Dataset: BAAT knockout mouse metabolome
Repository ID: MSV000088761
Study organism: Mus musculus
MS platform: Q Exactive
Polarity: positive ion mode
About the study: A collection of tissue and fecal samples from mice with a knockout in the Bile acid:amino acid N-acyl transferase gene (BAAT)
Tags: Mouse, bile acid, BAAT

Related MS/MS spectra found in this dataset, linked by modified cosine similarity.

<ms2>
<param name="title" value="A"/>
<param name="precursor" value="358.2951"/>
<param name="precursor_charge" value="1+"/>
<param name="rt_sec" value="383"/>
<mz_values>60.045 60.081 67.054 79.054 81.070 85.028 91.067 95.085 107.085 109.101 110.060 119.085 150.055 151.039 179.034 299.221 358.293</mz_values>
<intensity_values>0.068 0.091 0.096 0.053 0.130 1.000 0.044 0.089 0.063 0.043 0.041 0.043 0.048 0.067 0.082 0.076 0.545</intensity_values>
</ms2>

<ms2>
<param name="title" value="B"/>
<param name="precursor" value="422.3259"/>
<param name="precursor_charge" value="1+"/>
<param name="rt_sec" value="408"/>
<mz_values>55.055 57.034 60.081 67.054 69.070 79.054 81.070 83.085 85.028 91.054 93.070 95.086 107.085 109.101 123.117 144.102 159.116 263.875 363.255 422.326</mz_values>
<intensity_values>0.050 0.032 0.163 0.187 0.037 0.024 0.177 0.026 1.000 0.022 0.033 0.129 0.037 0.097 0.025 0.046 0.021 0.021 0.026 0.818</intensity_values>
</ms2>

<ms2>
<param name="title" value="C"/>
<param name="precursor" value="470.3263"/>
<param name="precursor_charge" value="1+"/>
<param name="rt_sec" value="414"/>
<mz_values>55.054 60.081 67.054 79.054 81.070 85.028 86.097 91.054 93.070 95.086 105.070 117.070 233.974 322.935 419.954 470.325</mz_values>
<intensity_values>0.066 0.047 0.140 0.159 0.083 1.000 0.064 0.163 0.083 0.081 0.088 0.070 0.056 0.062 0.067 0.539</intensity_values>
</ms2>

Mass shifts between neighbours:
C = B +C4 (48.000)
B = A +C5H4 (64.031)

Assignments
B: Fragments are those of a acylcarnitine. Mass fits CAR 18:3, C25H43NO4, as [M+H]+.
C: Ion formula C29H44NO4+; adduct and structure open. Class: Fatty Acyls.
A: acylcarnitine; CAR 13:0; C20H39NO4; [M+H]+.
